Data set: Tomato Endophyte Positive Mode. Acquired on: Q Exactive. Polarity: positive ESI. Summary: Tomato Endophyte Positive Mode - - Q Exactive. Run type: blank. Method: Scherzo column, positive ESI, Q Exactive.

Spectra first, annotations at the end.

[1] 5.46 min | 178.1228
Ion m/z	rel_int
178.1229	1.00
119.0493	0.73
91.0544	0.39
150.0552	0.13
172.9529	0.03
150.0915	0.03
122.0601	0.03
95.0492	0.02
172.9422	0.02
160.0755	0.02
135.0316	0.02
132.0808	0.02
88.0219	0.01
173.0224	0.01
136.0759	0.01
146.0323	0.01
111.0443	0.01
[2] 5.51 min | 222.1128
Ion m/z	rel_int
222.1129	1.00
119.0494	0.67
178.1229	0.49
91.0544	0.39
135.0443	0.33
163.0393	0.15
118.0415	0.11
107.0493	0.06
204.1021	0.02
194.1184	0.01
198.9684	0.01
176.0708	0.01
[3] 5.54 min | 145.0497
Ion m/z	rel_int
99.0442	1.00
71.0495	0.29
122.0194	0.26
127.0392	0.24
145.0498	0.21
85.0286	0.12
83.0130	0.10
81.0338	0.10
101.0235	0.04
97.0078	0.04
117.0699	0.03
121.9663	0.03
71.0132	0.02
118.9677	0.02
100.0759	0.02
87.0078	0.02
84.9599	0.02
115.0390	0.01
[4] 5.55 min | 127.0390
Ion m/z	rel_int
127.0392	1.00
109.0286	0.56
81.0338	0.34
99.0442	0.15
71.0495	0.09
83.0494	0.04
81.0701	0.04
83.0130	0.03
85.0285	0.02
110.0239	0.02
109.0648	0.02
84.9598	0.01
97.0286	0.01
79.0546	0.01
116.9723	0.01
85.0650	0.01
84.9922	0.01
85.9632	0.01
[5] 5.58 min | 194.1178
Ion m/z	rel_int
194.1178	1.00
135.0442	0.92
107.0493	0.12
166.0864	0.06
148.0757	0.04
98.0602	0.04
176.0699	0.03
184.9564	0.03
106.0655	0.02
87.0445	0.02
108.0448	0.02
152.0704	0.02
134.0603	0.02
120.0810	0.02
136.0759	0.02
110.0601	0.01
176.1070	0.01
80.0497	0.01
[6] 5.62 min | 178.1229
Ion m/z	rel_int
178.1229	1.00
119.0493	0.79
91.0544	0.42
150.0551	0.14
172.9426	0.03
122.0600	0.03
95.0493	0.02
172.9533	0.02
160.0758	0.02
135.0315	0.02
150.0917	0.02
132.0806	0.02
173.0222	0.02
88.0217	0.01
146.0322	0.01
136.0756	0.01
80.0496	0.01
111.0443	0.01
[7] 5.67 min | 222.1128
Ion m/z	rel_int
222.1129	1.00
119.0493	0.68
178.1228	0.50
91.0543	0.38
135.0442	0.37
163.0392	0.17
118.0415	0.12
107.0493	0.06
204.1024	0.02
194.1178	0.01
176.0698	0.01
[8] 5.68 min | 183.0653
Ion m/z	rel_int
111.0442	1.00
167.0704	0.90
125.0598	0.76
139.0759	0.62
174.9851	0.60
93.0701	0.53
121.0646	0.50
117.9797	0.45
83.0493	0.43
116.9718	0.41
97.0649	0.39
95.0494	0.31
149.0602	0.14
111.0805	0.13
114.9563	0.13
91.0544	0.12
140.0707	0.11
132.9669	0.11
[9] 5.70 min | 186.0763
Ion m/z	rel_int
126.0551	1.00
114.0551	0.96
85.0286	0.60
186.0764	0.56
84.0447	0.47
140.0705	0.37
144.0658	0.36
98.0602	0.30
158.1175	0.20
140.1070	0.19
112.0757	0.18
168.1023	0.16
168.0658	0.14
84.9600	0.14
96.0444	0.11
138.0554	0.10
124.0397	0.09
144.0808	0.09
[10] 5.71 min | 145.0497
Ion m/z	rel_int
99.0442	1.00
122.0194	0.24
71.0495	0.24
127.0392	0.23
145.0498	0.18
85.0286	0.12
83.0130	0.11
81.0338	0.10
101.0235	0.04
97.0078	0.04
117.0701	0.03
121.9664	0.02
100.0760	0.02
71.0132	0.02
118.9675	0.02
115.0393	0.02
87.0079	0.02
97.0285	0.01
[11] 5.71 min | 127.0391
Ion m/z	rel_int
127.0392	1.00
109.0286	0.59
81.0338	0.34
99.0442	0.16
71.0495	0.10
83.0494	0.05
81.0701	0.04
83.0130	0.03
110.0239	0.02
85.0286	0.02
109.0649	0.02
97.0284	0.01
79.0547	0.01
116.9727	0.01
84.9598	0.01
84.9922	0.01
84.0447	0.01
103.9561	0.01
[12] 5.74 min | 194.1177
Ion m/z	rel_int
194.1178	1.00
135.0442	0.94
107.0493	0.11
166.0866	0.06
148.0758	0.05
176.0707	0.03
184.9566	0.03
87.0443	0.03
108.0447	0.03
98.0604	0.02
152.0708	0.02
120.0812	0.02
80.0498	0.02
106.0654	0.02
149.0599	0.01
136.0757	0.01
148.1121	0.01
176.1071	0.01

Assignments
1 (178.1228): The ion is C11H16NO+. Confidence 1.00.
Annotated peaks: 178.1229 = C11H16NO+ (precursor); 150.0915 = C9H12NO+ (C2H4 lost); 119.0493 = C8H7O+ (C3H9N lost); 91.0544 = C7H7+ (C4H9NO lost)
2 (222.1128): The ion is C12H16NO3+. Confidence 1.00.
Annotated peaks: 222.1129 = C12H16NO3+ (precursor); 178.1229 = C11H16NO+ (CO2 lost); 163.0393 = C9H7O3+ (C3H9N lost); 135.0443 = C8H7O2+ (C4H9NO lost); 119.0494 = C8H7O+; 118.0415 = C8H6O+•; 107.0493 = C7H7O+; 91.0544 = C7H7+
3 (145.0497): The ion is C6H9O4+.
Annotated peaks: 145.0498 = C6H9O4+ (precursor); 127.0392 = C6H7O3+ (H2O lost); 101.0235 = C4H5O3+ (C2H4O lost); 99.0442 = C5H7O2+ (CH2O2 lost); 85.0286 = C4H5O2+ (C2H4O2 lost); 83.0130 = C4H3O2+ (C2H6O2 lost); 81.0338 = C5H5O+ (CH2O2 + H2O lost); 71.0495 = C4H7O+ (C2H2O3 lost)
4 (127.0390): Level 3: related to the [M+H-H2O]+ ion of 3,4-dihydroxyphenylglycol, OCC(O)c1ccc(O)c(O)c1, with -C2H2 (-26.0157 Da). That gives C6H7O3+. The formula is firmer than the structure. Co-elutes with 3, which gives this ion as a fragment: possibly formed in the source.
Annotated peaks: 127.0392 = C6H7O3+ (precursor); 109.0286 = C6H5O2+ (H2O lost); 99.0442 = C5H7O2+ (CO lost); 97.0286 = C5H5O2+ (CH2O lost); 85.0285 = C4H5O2+ (C2H2O lost); 83.0494 = C5H7O+ (CO2 lost); 83.0130 = C4H3O2+ (C2H4O lost); 81.0338 = C5H5O+ (CH2O2 lost); 71.0495 = C4H7O+ (C2O2 lost)
5 (194.1178): The ion is C11H16NO2+.
Annotated peaks: 194.1178 = C11H16NO2+ (precursor); 166.0864 = C9H12NO2+ (C2H4 lost); 148.0757 = C9H10NO+ (C2H6O lost); 135.0442 = C8H7O2+ (C3H9N lost); 107.0493 = C7H7O+ (C4H9NO lost)
6 (178.1229): The ion is C11H16NO+. Confidence 1.00.
Annotated peaks: 178.1229 = C11H16NO+ (precursor); 119.0493 = C8H7O+ (C3H9N lost); 91.0544 = C7H7+ (C4H9NO lost)
7 (222.1128): The ion is C12H16NO3+.
Annotated peaks: 222.1129 = C12H16NO3+ (precursor); 178.1228 = C11H16NO+ (CO2 lost); 163.0392 = C9H7O3+ (C3H9N lost); 135.0442 = C8H7O2+ (C4H9NO lost); 119.0493 = C8H7O+; 118.0415 = C8H6O+•; 107.0493 = C7H7O+; 91.0543 = C7H7+
8 (183.0653): The ion is C9H11O4+. Confidence 1.00.
Annotated peaks: 139.0759 = C8H11O2+ (CO2 lost); 125.0598 = C7H9O2+ (C2H2O2 lost); 121.0646 = C8H9O+ (CH2O3 lost); 111.0805 = C7H11O+ (C2O3 lost); 111.0442 = C6H7O2+ (C3H4O2 lost); 97.0649 = C6H9O+ (C3H2O3 lost); 95.0494 = C6H7O+ (C3H4O3 lost); 93.0701 = C7H9+ (C2H2O4 lost); 91.0544 = C7H7+ (C2H4O4 lost); 83.0493 = C5H7O+
9 (186.0763): The ion is C8H12NO4+. Confidence 1.00.
Annotated peaks: 186.0764 = C8H12NO4+ (precursor); 168.0658 = C8H10NO3+ (H2O lost); 144.0658 = C6H10NO3+ (C2H2O lost); 140.0705 = C7H10NO2+ (CH2O2 lost); 138.0554 = C7H8NO2+ (CH4O2 lost); 126.0551 = C6H8NO2+ (C2H4O2 lost); 124.0397 = C6H6NO2+ (C2H6O2 lost); 114.0551 = C5H8NO2+ (C3H4O2 lost); 112.0757 = C6H10NO+ (C2H2O3 lost); 98.0602 = C5H8NO+ (C3H4O3 lost); 96.0444 = C5H6NO+ (C3H6O3 lost); 85.0286 = C4H5O2+; 84.0447 = C4H6NO+
10 (145.0497): The ion is C6H9O4+. Confidence 1.00.
Annotated peaks: 145.0498 = C6H9O4+ (precursor); 127.0392 = C6H7O3+ (H2O lost); 101.0235 = C4H5O3+ (C2H4O lost); 99.0442 = C5H7O2+ (CH2O2 lost); 85.0286 = C4H5O2+ (C2H4O2 lost); 83.0130 = C4H3O2+ (C2H6O2 lost); 81.0338 = C5H5O+ (CH2O2 + H2O lost); 71.0495 = C4H7O+ (C2H2O3 lost)
11 (127.0391): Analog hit: 3,4-dihydroxyphenylglycol | OCC(O)c1ccc(O)c(O)c1 | [M+H-H2O]+ | delta -26.0157 | -C2H2. Ion formula C6H7O3+. The link is tentative. Possibly an in-source product of 10.
Annotated peaks: 127.0392 = C6H7O3+ (precursor); 109.0286 = C6H5O2+ (H2O lost); 99.0442 = C5H7O2+ (CO lost); 97.0284 = C5H5O2+ (CH2O lost); 85.0286 = C4H5O2+ (C2H2O lost); 83.0494 = C5H7O+ (CO2 lost); 83.0130 = C4H3O2+ (C2H4O lost); 81.0338 = C5H5O+ (CH2O2 lost); 71.0495 = C4H7O+ (C2O2 lost)
12 (194.1177): The ion is C11H16NO2+.
Annotated peaks: 194.1178 = C11H16NO2+ (precursor); 166.0866 = C9H12NO2+ (C2H4 lost); 148.0758 = C9H10NO+ (C2H6O lost); 135.0442 = C8H7O2+ (C3H9N lost); 107.0493 = C7H7O+ (C4H9NO lost)
